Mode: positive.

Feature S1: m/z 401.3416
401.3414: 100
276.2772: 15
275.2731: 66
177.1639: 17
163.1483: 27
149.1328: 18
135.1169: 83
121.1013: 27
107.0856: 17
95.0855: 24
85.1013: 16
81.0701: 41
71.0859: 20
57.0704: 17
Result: Composition C27H45O2+; not identified further. Elutes at 5.8 min.
Peak assignments: 57.0704 = C4H9+ | 71.0859 = C5H11+ | 81.0701 = C6H9+ | 85.1013 = C6H13+ | 95.0855 = C7H11+ | 107.0856 = C8H11+ | 121.1013 = C9H13+ | 135.1169 = C10H15+ | 149.1328 = C11H17+ | 163.1483 = C12H19+ | 177.1639 = C13H21+ | 275.2731 = C20H35+ loss of C7H10O2 | 401.3414 = precursor

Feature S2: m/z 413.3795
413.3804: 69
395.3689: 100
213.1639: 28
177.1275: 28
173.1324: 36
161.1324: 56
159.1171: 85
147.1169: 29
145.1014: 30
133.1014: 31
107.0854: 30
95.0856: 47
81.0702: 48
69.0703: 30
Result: Level 3: related to the [M+H-H2O]+ ion of 7alpha-Hydroxycholesterol, CC(C)CCCC(C)C1CCC2C3C(O)C=C4CC(O)CCC4(C)C3CCC12C, with +C2H4 (+28.0313 Da). 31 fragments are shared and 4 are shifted. Ion formula C29H49O+. The link is tentative. Elutes at 5.8 min.
Peak assignments: 69.0703 = C5H9+ | 81.0702 = C6H9+ | 95.0856 = C7H11+ | 107.0854 = C8H11+ | 133.1014 = C10H13+ | 145.1014 = C11H13+ | 147.1169 = C11H15+ | 159.1171 = C12H15+ | 161.1324 = C12H17+ | 173.1324 = C13H17+ | 177.1275 = C12H17O+ | 213.1639 = C16H21+ | 395.3689 = C29H47+ loss of H2O | 413.3804 = precursor

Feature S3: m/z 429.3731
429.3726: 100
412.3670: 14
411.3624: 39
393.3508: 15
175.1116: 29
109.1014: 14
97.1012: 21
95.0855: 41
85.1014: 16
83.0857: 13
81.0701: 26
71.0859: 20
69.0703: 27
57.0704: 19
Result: Likely formula C29H48O2 ([M+H]+, ion C29H49O2+). Likely class: Steroids and steroid derivatives. Elutes at 5.8 min.
Ranked candidates for C29H48O2 [M+H]+: 0.46 CCC(CCC(C)C1CCC2C3C(=O)C=C4CC(O)CCC4(C)C3CCC12C)C(C)C | 0.08 Stigmastane-3,6-dione, CCC(CCC(C)C1CCC2C3CC(=O)C4CC(=O)CCC4(C)C3CCC12C)C(C)C | 0.04 CCC(CCC(C)C1CCC2C3C(C=O)=C4CC(O)CCC4(C)C3CCC12C)C(C)C | 0.03 CCC(CCC(C)C1CCC2C3C(=O)C(=O)C4CCCCC4(C)C3CCC12C)C(C)C | 0.39 other
Peak assignments: 57.0704 = C4H9+ | 69.0703 = C5H9+ | 71.0859 = C5H11+ | 81.0701 = C6H9+ | 83.0857 = C6H11+ | 85.1014 = C6H13+ | 95.0855 = C7H11+ | 97.1012 = C7H13+ | 109.1014 = C8H13+ | 175.1116 = C12H15O+ | 393.3508 = C29H45+ loss of 2 H2O | 411.3624 = C29H47O+ loss of H2O | 429.3726 = precursor

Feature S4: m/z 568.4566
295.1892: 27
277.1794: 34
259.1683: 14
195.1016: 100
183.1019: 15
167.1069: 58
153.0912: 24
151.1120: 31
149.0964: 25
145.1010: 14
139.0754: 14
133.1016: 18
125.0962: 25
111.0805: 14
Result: Likely formula C33H58O6 ([M+NH4]+, ion C33H62NO6+). Elutes at 5.8 min.
Peak assignments: 111.0805 = C7H11O+ | 125.0962 = C8H13O+ | 133.1016 = C10H13+ | 139.0754 = C8H11O2+ | 145.1010 = C11H13+ | 149.0964 = C10H13O+ | 151.1120 = C10H15O+ | 153.0912 = C9H13O2+ | 167.1069 = C10H15O2+ | 183.1019 = C10H15O3+ | 195.1016 = C11H15O3+ | 259.1683 = C17H23O2+ | 277.1794 = C17H25O3+ | 295.1892 = C17H27O4+

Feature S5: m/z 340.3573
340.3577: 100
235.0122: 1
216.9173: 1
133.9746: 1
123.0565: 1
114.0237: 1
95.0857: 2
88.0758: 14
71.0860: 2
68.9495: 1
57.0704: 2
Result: Likely formula C22H45NO ([M+H]+, ion C22H46NO+). Elutes at 5.9 min.
Peak assignments: 57.0704 = C4H9+ | 71.0860 = C5H11+ | 88.0758 = C4H10NO+ | 95.0857 = C7H11+ | 340.3577 = precursor

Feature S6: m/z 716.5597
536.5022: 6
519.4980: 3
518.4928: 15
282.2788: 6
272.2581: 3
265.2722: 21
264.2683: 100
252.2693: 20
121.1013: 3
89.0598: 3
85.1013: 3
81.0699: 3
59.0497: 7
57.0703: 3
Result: C40H79NO7P+ fits the precursor and fragments; [M+H]+ of C40H78NO7P. Structure not assigned. Elutes at 6.1 min.
Peak assignments: 59.0497 = C3H7O+ | 252.2693 = C17H34N+ | 264.2683 = C18H34N+ | 282.2788 = C18H36NO+ | 518.4928 = C34H64NO2+ loss of C6H15O5P | 536.5022 = C34H66NO3+ loss of C6H13O4P

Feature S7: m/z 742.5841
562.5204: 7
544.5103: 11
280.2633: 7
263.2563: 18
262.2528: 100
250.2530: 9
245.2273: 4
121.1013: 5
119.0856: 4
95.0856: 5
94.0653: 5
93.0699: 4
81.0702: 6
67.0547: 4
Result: [M+H]+ of HexCer 36:2;O3, C42H79NO9. Elutes at 6.2 min.
Peak assignments: 81.0702 = C6H9+ | 93.0699 = C7H9+ | 94.0653 = C6H8N+ | 95.0856 = C7H11+ | 119.0856 = C9H11+ | 121.1013 = C9H13+ | 250.2530 = C17H32N+ | 262.2528 = C18H32N+ | 280.2633 = C18H34NO+ | 544.5103 = C36H66NO2+ loss of C6H14O7 | 562.5204 = C36H68NO3+ loss of C6H12O6

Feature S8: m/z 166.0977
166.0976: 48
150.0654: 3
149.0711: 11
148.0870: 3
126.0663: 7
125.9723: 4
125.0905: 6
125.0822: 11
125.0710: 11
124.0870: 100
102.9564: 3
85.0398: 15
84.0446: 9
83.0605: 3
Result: Composition C8H12N3O+; not identified further. Elutes at 6.3 min.
Peak assignments: 84.0446 = C4H6NO+ loss of C4H6N2 | 85.0398 = C3H5N2O+ loss of C5H7N | 124.0870 = C6H10N3+ loss of C2H2O | 125.0710 = C6H9N2O+ loss of C2H3N | 126.0663 = C5H8N3O+ loss of C3H4 | 149.0711 = C8H9N2O+ loss of NH3 | 166.0976 = precursor

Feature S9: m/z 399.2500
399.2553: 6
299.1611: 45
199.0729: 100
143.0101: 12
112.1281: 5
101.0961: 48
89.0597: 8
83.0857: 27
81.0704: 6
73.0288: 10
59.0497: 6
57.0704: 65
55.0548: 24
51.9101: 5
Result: C18H39O7P, seen as [M+H]+; assigned to Tri(butoxyethyl)phosphate, CCCCOCCOP(=O)(OCCOCCCC)OCCOCCCC. Elutes at 6.4 min.
Ranked candidates for C18H39O7P [M+H]+: 0.96 Tri(butoxyethyl)phosphate, CCCCOCCOP(=O)(OCCOCCCC)OCCOCCCC | 0.04 other
Peak assignments: 55.0548 = C4H7+ | 57.0704 = C4H9+ (piece *CCCC) | 59.0497 = C3H7O+ | 73.0288 = C3H5O2+ | 81.0704 = C6H9+ | 83.0857 = C6H11+ | 89.0597 = C4H9O2+ | 101.0961 = C6H13O+ (piece *CCOCCCC) | 143.0101 = C2H8O5P+ | 199.0729 = C6H16O5P+ | 299.1611 = C12H28O6P+ (piece *OP(=O)(OCCOCCCC)OCCOCCCC) | 399.2553 = precursor

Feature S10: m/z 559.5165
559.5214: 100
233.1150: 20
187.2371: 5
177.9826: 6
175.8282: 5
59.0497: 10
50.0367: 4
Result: Not annotated. Elutes at 6.4 min.

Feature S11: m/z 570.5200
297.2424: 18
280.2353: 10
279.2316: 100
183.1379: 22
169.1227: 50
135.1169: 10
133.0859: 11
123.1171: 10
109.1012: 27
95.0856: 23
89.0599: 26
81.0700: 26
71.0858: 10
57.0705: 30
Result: Composition C36H69NNaO2+; not identified further. This ion alone may not settle the call. Elutes at 6.4 min.
Peak assignments: 57.0705 = C4H9+ | 71.0858 = C5H11+ | 81.0700 = C6H9+ | 95.0856 = C7H11+ | 109.1012 = C8H13+ | 123.1171 = C9H15+ | 135.1169 = C10H15+ | 169.1227 = C10H17O2+ | 183.1379 = C11H19O2+ | 279.2316 = C18H31O2+

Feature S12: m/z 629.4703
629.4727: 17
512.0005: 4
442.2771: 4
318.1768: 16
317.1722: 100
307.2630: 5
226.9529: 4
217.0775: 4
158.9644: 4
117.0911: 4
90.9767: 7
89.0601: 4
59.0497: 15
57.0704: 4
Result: No confident match or formula. Elutes at 6.5 min.

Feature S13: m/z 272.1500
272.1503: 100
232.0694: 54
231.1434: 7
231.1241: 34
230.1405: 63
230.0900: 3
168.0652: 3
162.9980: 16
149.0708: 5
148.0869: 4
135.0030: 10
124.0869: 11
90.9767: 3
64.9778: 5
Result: Not annotated. Elutes at 6.5 min.

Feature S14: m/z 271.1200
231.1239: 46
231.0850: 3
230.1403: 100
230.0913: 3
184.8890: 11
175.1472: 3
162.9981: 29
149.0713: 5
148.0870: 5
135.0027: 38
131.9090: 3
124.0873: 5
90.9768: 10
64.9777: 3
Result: No confident match or formula. Elutes at 6.6 min.

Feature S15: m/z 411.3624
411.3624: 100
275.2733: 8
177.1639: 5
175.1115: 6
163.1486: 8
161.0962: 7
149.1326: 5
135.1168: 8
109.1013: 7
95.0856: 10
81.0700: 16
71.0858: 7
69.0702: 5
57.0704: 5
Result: Composition C29H47O+; not identified further. Likely class: Steroids and steroid derivatives. Elutes at 6.7 min.
Ranked candidates for C29H46O [M+H]+: 0.28 Stigmasta-4,6-dien-3-one, CCC(CCC(C)C1CCC2C3C=CC4=CC(=O)CCC4(C)C3CCC12C)C(C)C | 0.08 Stigmasta-3,5-dien-7-one, CCC(CCC(C)C1CCC2C3C(=O)C=C4C=CCCC4(C)C3CCC12C)C(C)C | 0.03 2,4-Methylene cholesterol, C=C1CC2(C)C(=CCC3C2CCC2(C)C(C(C)CCCC(C)C)CCC32)C(=C)C1O | 0.61 other
Peak assignments: 57.0704 = C4H9+ | 69.0702 = C5H9+ | 71.0858 = C5H11+ | 81.0700 = C6H9+ | 95.0856 = C7H11+ | 109.1013 = C8H13+ | 135.1168 = C10H15+ | 149.1326 = C11H17+ | 161.0962 = C11H13O+ | 163.1486 = C12H19+ | 175.1115 = C12H15O+ | 177.1639 = C13H21+ | 275.2733 = C20H35+ loss of C9H12O | 411.3624 = precursor

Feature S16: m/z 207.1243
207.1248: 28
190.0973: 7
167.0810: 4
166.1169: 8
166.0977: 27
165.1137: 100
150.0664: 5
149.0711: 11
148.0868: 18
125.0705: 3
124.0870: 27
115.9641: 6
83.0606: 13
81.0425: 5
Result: Composition C10H15N4O+; not identified further. Elutes at 6.7 min.
Peak assignments: 83.0606 = C4H7N2+ loss of C6H8N2O | 124.0870 = C6H10N3+ loss of C4H5NO | 148.0868 = C8H10N3+ loss of C2H5NO | 149.0711 = C8H9N2O+ loss of C2H6N2 | 150.0664 = C7H8N3O+ loss of C3H7N | 165.1137 = C8H13N4+ loss of C2H2O | 166.0977 = C8H12N3O+ loss of C2H3N | 190.0973 = C10H12N3O+ loss of NH3 | 207.1248 = precursor

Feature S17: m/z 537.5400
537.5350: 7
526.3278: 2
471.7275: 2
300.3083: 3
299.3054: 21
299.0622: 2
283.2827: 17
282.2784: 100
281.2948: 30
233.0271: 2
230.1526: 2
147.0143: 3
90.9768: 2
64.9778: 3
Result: No confident match or formula. Elutes at 6.7 min.

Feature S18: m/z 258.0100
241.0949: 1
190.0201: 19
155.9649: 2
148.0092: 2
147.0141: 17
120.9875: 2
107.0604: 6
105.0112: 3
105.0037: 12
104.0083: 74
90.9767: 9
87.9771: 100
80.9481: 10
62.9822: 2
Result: No annotation. Elutes at 6.7 min.

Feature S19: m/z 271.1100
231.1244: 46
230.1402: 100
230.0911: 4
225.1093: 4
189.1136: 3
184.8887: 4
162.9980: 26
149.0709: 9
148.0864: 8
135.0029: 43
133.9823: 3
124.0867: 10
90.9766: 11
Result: No confident match or formula. Elutes at 6.8 min.

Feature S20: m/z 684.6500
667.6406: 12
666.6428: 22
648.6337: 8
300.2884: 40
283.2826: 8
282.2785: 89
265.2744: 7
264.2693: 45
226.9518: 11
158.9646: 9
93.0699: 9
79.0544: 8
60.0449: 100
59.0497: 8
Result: Composition C42H86NO5+; not identified further. Likely class: Sphingolipids. Elutes at 6.9 min.
Peak assignments: 59.0497 = C3H7O+ | 60.0449 = C2H6NO+ | 79.0544 = C6H7+ | 93.0699 = C7H9+ | 264.2693 = C18H34N+ | 282.2785 = C18H36NO+ | 300.2884 = C18H38NO2+ | 666.6428 = C42H84NO4+ loss of H2O

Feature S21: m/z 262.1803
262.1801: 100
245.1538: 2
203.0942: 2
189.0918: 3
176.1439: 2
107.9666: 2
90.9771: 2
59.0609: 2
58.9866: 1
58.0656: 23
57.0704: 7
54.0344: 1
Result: Composition C16H24NO2+; not identified further. Elutes at 6.9 min.
Peak assignments: 54.0344 = C3H4N+ | 57.0704 = C4H9+ | 58.0656 = C3H8N+ | 176.1439 = C12H18N+ loss of C4H6O2 | 189.0918 = C12H13O2+ loss of C4H11N | 245.1538 = C16H21O2+ loss of NH3 | 262.1801 = precursor

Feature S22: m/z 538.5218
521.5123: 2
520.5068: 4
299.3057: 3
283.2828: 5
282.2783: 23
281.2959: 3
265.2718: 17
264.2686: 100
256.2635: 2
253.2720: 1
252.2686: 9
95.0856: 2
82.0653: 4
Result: Lipid: Cer 18:1;O2/16:0 (C34H67NO3, [M+H]+). Elutes at 7.0 min.
Peak assignments: 252.2686 = C17H34N+ | 264.2686 = C18H34N+ | 282.2783 = C18H36NO+ | 520.5068 = C34H66NO2+ loss of H2O

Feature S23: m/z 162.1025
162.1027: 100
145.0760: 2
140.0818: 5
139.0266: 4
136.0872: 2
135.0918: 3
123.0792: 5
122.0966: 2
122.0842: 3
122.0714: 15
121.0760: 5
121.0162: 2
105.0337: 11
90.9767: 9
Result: Composition C9H12N3+; not identified further. Elutes at 7.0 min.
Peak assignments: 121.0760 = C7H9N2+ loss of C2H3N | 122.0714 = C6H8N3+ loss of C3H4 | 122.0842 = C7H10N2+• | 122.0966 = C8H12N+ loss of CN2 | 123.0792 = C6H9N3+• | 135.0918 = C8H11N2+ loss of HCN | 136.0872 = C7H10N3+ loss of C2H2 | 145.0760 = C9H9N2+ loss of NH3 | 162.1027 = precursor

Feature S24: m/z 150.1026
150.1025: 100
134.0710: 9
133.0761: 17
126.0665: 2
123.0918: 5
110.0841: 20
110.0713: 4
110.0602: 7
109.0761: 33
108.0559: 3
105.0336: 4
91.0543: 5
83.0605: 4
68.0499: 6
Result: Composition C8H12N3+; not identified further. Elutes at 7.0 min.
Peak assignments: 68.0499 = C4H6N+ loss of C4H6N2 | 83.0605 = C4H7N2+ loss of C4H5N | 91.0543 = C7H7+ loss of CH5N3 | 108.0559 = C5H6N3+ loss of C3H6 | 109.0761 = C6H9N2+ loss of C2H3N | 110.0713 = C5H8N3+ loss of C3H4 | 123.0918 = C7H11N2+ loss of HCN | 133.0761 = C8H9N2+ loss of NH3 | 134.0710 = C7H8N3+ loss of CH4 | 150.1025 = precursor

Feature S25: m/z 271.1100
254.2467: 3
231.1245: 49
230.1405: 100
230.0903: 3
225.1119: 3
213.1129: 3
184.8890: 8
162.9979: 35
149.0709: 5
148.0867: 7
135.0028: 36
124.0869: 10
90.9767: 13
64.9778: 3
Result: Not annotated. Elutes at 7.1 min.

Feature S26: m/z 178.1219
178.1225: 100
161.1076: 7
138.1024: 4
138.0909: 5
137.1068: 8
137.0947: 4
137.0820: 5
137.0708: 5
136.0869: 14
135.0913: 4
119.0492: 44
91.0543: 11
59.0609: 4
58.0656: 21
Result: Composition C11H16NO+; not identified further. Elutes at 7.2 min.
Ranked candidates for C11H16NO [M]+: 0.08 (2-formylphenyl)methyl-trimethylazanium, C[N+](C)(C)Cc1ccccc1C=O | 0.05 (3-formylphenyl)methyl-trimethylazanium, C[N+](C)(C)Cc1cccc(C=O)c1 | 0.87 other
Peak assignments: 58.0656 = C3H8N+ loss of C8H8O | 91.0543 = C7H7+ loss of C4H9NO | 119.0492 = C8H7O+ loss of C3H9N | 138.0909 = C8H12NO+ loss of C3H4 | 178.1225 = precursor

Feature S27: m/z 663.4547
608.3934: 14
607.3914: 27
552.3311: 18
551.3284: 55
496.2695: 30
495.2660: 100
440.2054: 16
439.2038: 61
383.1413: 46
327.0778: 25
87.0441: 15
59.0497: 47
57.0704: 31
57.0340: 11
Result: Level 3: C42H63O4P | [M+H]+ | Tris(2,4-di-tert-butylphenyl)phosphate or isomer | CC(C)(C)c1ccc(OP(=O)(Oc2ccc(C(C)(C)C)cc2C(C)(C)C)Oc2ccc(C(C)(C)C)cc2C(C)(C)C)c(C(C)(C)C)c1. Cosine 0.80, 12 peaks. Elutes at 7.2 min.
Peak assignments: 327.0778 = C18H16O4P+ | 383.1413 = C22H24O4P+ | 439.2038 = C26H32O4P+ | 495.2660 = C30H40O4P+ loss of C12H24 | 551.3284 = C34H48O4P+ loss of C8H16 | 607.3914 = C38H56O4P+ loss of C4H8

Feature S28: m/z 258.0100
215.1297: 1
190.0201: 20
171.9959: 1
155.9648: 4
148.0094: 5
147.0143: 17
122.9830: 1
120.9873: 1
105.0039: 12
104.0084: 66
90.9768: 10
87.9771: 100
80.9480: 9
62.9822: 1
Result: Not annotated. Elutes at 7.2 min.

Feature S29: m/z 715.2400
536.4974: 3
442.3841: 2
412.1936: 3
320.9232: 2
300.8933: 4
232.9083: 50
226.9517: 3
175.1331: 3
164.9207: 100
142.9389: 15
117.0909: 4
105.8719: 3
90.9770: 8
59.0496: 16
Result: Unknown. Elutes at 7.3 min.

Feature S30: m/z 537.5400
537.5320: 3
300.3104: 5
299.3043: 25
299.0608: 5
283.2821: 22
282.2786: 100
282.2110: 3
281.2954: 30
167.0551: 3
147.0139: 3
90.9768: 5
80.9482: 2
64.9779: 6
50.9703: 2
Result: No confident match or formula. Elutes at 7.3 min.

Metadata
Sample origin: Homo sapiens
MS platform: Q Exactive
Time: day 7
Material: oral cavity swab
Extract: ethanol-water (9:1)
Method: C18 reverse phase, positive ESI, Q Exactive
